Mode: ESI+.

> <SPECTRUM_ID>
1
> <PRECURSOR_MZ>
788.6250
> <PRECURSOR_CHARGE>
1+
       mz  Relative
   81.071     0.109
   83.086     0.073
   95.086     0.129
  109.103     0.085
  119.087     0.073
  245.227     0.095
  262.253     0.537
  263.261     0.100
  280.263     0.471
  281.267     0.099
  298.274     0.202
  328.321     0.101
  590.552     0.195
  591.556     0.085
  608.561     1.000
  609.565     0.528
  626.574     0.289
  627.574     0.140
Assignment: Likely formula C44H85NO10 ([M+H]+, ion C44H86NO10+). Likely class: Fatty Acyls. Confidence 0.98. It comes off at 433 s.
Fragment ions: 627.574 = C42H75O3+; 626.574 = C38H76NO5+; 609.565 = C42H73O2+; 608.561 = C38H74NO4+; 590.552 = C38H72NO3+; 328.321 = C20H42NO2+; 298.274 = C18H36NO2+; 280.263 = C18H34NO+; 262.253 = C18H32N+; 245.227 = C18H29+; 95.086 = C7H11+; 83.086 = C6H11+; 81.071 = C6H9+

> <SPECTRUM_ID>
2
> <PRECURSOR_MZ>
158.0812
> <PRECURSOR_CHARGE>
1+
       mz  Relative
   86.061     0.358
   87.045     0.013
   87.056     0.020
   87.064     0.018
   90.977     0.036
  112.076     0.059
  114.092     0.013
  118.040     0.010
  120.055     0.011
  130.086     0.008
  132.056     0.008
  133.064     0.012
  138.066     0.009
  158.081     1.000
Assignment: Composition C7H12NO3+; not identified further. Confidence 1.00. It comes off at 417 s.
Fragment ions: 158.081 = precursor; 112.076 = C6H10NO+ loss of CH2O2; 86.061 = C4H8NO+ loss of C3H4O2

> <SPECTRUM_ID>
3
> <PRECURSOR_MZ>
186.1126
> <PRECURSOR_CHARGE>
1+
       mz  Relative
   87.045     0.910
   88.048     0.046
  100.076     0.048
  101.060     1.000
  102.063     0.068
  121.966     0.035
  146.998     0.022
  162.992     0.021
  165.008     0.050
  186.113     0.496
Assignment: Composition C9H16NO3+; not identified further. Confidence 0.99. It comes off at 434 s.
Fragment ions: 186.113 = precursor; 101.060 = C5H9O2+ loss of C4H7NO; 100.076 = C5H10NO+ loss of C4H6O2; 87.045 = C4H7O2+ loss of C5H9NO

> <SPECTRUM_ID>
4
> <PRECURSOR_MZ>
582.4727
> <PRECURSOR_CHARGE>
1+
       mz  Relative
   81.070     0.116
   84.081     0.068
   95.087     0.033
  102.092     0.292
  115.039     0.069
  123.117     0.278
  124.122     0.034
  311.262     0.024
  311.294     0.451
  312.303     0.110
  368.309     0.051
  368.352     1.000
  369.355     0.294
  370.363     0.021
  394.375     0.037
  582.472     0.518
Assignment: Composition C34H64NO6+; not identified further. Confidence 0.93. It comes off at 441 s.
Fragment ions: 582.472 = precursor; 368.352 = C23H46NO2+; 311.294 = C20H39O2+; 115.039 = C5H7O3+; 102.092 = C5H12NO+; 84.081 = C5H10N+; 81.070 = C6H9+

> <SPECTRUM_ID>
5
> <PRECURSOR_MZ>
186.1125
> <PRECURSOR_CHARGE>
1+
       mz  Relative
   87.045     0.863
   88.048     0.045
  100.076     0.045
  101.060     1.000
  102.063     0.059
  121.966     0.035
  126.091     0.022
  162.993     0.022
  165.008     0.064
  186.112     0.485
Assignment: Composition C9H16NO3+; not identified further. Confidence 0.99. It comes off at 416 s.
Fragment ions: 186.112 = precursor; 101.060 = C5H9O2+ loss of C4H7NO; 100.076 = C5H10NO+ loss of C4H6O2; 87.045 = C4H7O2+ loss of C5H9NO

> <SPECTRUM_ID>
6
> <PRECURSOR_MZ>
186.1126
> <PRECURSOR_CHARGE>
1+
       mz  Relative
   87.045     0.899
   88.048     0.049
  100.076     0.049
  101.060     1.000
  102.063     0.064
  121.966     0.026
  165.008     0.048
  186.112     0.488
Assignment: Composition C9H16NO3+; not identified further. Confidence 0.99. It comes off at 440 s.
Fragment ions: 186.112 = precursor; 101.060 = C5H9O2+ loss of C4H7NO; 100.076 = C5H10NO+ loss of C4H6O2; 87.045 = C4H7O2+ loss of C5H9NO

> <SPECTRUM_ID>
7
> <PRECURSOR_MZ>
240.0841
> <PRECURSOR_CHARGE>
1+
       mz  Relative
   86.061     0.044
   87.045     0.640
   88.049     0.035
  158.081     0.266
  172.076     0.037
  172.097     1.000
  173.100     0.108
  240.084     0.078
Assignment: Likely formula C9H15NO5 ([M+Na]+, ion C9H15NNaO5+). Likely class: Carboxylic acids and derivatives. Another ion of the same compound would help confirm this. Confidence 0.92. It comes off at 419 s.
Fragment ions: 240.084 = precursor; 172.097 = C8H14NO3+ loss of CHNaO2; 158.081 = C7H12NO3+ loss of C2H3NaO2; 87.045 = C4H7O2+

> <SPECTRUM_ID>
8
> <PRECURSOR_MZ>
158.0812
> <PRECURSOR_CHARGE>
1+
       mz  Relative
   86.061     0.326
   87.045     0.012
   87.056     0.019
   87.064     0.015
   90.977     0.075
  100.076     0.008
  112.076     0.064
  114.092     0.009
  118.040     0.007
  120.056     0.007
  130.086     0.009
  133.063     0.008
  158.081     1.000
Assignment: Composition C7H12NO3+; not identified further. Confidence 1.00. It comes off at 449 s.
Fragment ions: 158.081 = precursor; 112.076 = C6H10NO+ loss of CH2O2; 86.061 = C4H8NO+ loss of C3H4O2

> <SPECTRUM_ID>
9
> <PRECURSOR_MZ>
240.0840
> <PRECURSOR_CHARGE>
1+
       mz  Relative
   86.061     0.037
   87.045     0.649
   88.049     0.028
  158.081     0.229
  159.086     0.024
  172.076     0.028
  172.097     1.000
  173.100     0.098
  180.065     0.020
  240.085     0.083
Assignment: Likely formula C9H15NO5 ([M+Na]+, ion C9H15NNaO5+). Likely class: Carboxylic acids and derivatives. Another ion of the same compound would help confirm this. Confidence 0.92. It comes off at 413 s.
Fragment ions: 240.085 = precursor; 172.097 = C8H14NO3+ loss of CHNaO2; 158.081 = C7H12NO3+ loss of C2H3NaO2; 87.045 = C4H7O2+

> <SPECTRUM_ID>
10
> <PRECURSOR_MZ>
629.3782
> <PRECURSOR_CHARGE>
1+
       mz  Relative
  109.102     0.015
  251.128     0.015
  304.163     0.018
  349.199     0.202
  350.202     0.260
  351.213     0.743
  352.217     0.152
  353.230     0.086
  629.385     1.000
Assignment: Not annotated. It comes off at 417 s.

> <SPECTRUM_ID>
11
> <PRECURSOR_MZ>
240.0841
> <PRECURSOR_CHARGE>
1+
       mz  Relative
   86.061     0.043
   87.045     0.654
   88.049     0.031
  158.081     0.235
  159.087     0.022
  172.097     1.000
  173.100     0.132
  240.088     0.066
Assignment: Likely formula C9H15NO5 ([M+Na]+, ion C9H15NNaO5+). Another ion of the same compound would help confirm this. Confidence 0.92. It comes off at 443 s.
Fragment ions: 172.097 = C8H14NO3+ loss of CHNaO2; 158.081 = C7H12NO3+ loss of C2H3NaO2; 87.045 = C4H7O2+; 86.061 = C4H8NO+

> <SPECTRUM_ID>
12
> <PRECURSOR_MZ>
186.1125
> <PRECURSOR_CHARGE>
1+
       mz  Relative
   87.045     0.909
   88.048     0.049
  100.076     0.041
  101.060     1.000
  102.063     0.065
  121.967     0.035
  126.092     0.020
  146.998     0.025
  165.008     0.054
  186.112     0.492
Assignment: Composition C9H16NO3+; not identified further. Confidence 0.99. It comes off at 428 s.
Fragment ions: 186.112 = precursor; 101.060 = C5H9O2+ loss of C4H7NO; 100.076 = C5H10NO+ loss of C4H6O2; 87.045 = C4H7O2+ loss of C5H9NO

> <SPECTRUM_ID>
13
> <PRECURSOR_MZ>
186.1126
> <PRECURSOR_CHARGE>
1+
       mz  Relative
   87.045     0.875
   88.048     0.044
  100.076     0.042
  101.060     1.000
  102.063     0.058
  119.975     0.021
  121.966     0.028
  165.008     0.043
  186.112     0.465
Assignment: Composition C9H16NO3+; not identified further. Confidence 0.99. It comes off at 447 s.
Fragment ions: 186.112 = precursor; 101.060 = C5H9O2+ loss of C4H7NO; 100.076 = C5H10NO+ loss of C4H6O2; 87.045 = C4H7O2+ loss of C5H9NO

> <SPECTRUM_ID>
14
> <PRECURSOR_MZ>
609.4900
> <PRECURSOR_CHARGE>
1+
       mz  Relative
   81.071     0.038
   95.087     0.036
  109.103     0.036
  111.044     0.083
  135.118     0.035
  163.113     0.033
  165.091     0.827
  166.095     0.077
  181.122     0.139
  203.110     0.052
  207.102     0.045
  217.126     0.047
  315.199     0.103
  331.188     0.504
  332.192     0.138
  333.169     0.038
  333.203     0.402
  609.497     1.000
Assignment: Not annotated. It comes off at 422 s.

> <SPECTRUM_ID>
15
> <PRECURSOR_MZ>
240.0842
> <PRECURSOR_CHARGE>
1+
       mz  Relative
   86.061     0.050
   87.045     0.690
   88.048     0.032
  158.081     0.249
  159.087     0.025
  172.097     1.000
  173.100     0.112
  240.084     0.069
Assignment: Likely formula C9H15NO5 ([M+Na]+, ion C9H15NNaO5+). Another ion of the same compound would help confirm this. Confidence 0.92. It comes off at 437 s.
Fragment ions: 240.084 = precursor; 172.097 = C8H14NO3+ loss of CHNaO2; 158.081 = C7H12NO3+ loss of C2H3NaO2; 87.045 = C4H7O2+; 86.061 = C4H8NO+

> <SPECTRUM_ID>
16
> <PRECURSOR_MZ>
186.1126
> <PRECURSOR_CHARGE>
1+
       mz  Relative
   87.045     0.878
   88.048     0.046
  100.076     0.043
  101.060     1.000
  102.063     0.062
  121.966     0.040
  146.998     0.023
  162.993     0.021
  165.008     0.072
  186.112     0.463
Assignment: Composition C9H16NO3+; not identified further. Confidence 0.99. It comes off at 422 s.
Fragment ions: 186.112 = precursor; 101.060 = C5H9O2+ loss of C4H7NO; 100.076 = C5H10NO+ loss of C4H6O2; 87.045 = C4H7O2+ loss of C5H9NO

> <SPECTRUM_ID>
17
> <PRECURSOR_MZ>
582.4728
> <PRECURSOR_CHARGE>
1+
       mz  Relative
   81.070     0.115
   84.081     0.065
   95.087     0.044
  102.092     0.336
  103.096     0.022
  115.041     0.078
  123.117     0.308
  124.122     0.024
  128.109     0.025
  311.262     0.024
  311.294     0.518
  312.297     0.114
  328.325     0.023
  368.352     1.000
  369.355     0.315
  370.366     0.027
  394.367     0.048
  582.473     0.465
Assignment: Composition C34H64NO6+; not identified further. Confidence 0.93. It comes off at 448 s.
Fragment ions: 582.473 = precursor; 368.352 = C23H46NO2+; 311.294 = C20H39O2+; 102.092 = C5H12NO+; 84.081 = C5H10N+; 81.070 = C6H9+

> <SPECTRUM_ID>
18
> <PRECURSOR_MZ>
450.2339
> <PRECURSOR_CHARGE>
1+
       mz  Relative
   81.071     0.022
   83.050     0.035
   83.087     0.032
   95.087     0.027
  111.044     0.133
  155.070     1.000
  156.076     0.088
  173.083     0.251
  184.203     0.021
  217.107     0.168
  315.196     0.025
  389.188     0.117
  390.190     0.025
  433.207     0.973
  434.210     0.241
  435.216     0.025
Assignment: Composition C20H36NO10+; not identified further. Likely class: Carboxylic acids and derivatives. Confidence 0.99. It comes off at 444 s.
Fragment ions: 433.207 = C20H33O10+ loss of NH3; 217.107 = C10H17O5+; 173.083 = C11H11NO+•; 155.070 = C8H11O3+; 111.044 = C6H7O2+

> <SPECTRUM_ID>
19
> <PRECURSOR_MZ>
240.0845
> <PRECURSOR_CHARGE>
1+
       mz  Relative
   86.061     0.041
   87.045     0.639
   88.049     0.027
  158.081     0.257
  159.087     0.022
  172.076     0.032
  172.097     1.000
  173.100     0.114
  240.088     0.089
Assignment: Likely formula C9H15NO5 ([M+Na]+, ion C9H15NNaO5+). Likely class: Carboxylic acids and derivatives. Another ion of the same compound would help confirm this. Confidence 0.92. It comes off at 432 s.
Fragment ions: 172.097 = C8H14NO3+ loss of CHNaO2; 158.081 = C7H12NO3+ loss of C2H3NaO2; 87.045 = C4H7O2+; 86.061 = C4H8NO+

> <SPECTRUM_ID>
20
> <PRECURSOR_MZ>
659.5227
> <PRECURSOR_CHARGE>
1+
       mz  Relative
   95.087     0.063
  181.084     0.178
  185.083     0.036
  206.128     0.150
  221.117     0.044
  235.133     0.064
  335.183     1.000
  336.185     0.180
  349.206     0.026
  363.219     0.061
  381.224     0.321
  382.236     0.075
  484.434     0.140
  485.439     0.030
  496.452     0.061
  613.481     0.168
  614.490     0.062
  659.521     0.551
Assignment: Unknown. It comes off at 434 s.

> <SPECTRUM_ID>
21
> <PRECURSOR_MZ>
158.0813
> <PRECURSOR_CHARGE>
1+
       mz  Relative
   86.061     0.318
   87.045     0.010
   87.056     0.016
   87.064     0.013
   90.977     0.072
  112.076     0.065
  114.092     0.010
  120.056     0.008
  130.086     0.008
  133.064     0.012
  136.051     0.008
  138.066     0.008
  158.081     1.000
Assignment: Composition C7H12NO3+; not identified further. Confidence 1.00. It comes off at 430 s.
Fragment ions: 158.081 = precursor; 112.076 = C6H10NO+ loss of CH2O2; 86.061 = C4H8NO+ loss of C3H4O2

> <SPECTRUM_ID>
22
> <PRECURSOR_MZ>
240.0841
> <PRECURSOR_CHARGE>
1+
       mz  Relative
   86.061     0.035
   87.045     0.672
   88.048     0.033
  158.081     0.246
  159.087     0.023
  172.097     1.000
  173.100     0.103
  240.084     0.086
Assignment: Likely formula C9H15NO5 ([M+Na]+, ion C9H15NNaO5+). Likely class: Carboxylic acids and derivatives. Another ion of the same compound would help confirm this. Confidence 0.92. It comes off at 449 s.
Fragment ions: 240.084 = precursor; 172.097 = C8H14NO3+ loss of CHNaO2; 158.081 = C7H12NO3+ loss of C2H3NaO2; 87.045 = C4H7O2+

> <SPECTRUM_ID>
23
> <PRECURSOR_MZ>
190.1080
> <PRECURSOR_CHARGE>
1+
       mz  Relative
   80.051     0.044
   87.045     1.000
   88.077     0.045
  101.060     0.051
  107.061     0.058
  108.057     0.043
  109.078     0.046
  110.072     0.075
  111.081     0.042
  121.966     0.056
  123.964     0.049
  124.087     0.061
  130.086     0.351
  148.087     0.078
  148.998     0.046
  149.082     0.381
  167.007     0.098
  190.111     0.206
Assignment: Composition C8H16NO4+; not identified further. Confidence 0.91. It comes off at 436 s.
Fragment ions: 149.082 = C6H13O4+ loss of C2H3N; 130.086 = C6H12NO2+ loss of C2H4O2; 111.081 = C7H11O+ loss of CH5NO3; 101.060 = C5H9O2+ loss of C3H7NO2; 87.045 = C4H7O2+

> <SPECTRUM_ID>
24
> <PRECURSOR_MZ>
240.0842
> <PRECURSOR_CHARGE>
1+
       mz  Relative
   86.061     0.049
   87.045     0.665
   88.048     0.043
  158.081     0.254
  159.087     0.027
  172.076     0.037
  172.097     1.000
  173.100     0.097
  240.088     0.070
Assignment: Likely formula C9H15NO5 ([M+Na]+, ion C9H15NNaO5+). Likely class: Carboxylic acids and derivatives. Another ion of the same compound would help confirm this. Confidence 0.92. It comes off at 425 s.
Fragment ions: 172.097 = C8H14NO3+ loss of CHNaO2; 158.081 = C7H12NO3+ loss of C2H3NaO2; 87.045 = C4H7O2+; 86.061 = C4H8NO+

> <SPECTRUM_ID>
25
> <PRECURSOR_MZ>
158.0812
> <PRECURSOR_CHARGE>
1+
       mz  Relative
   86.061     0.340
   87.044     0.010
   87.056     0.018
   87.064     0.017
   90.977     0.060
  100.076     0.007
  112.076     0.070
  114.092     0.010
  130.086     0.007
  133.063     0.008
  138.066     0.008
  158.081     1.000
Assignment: Composition C7H12NO3+; not identified further. Confidence 1.00. It comes off at 423 s.
Fragment ions: 158.081 = precursor; 112.076 = C6H10NO+ loss of CH2O2; 86.061 = C4H8NO+ loss of C3H4O2

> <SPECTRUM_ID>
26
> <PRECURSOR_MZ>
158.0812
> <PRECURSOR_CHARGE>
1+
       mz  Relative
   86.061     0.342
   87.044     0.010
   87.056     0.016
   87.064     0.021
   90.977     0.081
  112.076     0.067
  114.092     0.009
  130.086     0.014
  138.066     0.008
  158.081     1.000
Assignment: Composition C7H12NO3+; not identified further. Confidence 1.00. It comes off at 436 s.
Fragment ions: 158.081 = precursor; 112.076 = C6H10NO+ loss of CH2O2; 86.061 = C4H8NO+ loss of C3H4O2

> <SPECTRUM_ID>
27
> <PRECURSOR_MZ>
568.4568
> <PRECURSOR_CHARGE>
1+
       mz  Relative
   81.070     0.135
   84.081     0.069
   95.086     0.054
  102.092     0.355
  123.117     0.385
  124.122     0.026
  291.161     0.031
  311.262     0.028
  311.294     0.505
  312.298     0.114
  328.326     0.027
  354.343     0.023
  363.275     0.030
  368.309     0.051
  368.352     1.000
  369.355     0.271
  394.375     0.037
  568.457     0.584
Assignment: Likely formula C33H61NO6 ([M+H]+, ion C33H62NO6+). Likely class: Fatty Acyls. Confidence 0.96. It comes off at 416 s.
Fragment ions: 568.457 = precursor; 368.352 = C23H46NO2+; 311.294 = C20H39O2+; 102.092 = C5H12NO+; 95.086 = C7H11+; 84.081 = C5H10N+; 81.070 = C6H9+
Possible structures for C33H61NO6 [M+H]+ (probability): 22% CCCCCCCCCCCCCCCCCC(=O)OCCN1C(C)(C)CC(OC(=O)CCC(=O)O)CC1(C)C (in silico); 78% something else

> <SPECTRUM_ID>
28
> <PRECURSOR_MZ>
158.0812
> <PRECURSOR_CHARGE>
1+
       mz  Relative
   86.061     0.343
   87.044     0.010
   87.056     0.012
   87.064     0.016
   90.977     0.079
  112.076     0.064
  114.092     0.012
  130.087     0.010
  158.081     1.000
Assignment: Composition C7H12NO3+; not identified further. Confidence 1.00. It comes off at 442 s.
Fragment ions: 158.081 = precursor; 112.076 = C6H10NO+ loss of CH2O2; 86.061 = C4H8NO+ loss of C3H4O2

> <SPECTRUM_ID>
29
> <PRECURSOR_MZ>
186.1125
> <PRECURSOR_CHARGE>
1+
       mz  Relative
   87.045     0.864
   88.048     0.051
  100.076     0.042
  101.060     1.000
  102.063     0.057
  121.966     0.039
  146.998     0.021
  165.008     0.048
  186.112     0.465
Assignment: Composition C9H16NO3+; not identified further. Confidence 0.99. It comes off at 410 s.
Fragment ions: 186.112 = precursor; 101.060 = C5H9O2+ loss of C4H7NO; 100.076 = C5H10NO+ loss of C4H6O2; 87.045 = C4H7O2+ loss of C5H9NO

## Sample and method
Organism or sample type: Zea mays
Instrument: Q-Exactive
Health: healthy
Method: Q-Exactive LC-MS/MS
Project: 3D-Maize I
MassIVE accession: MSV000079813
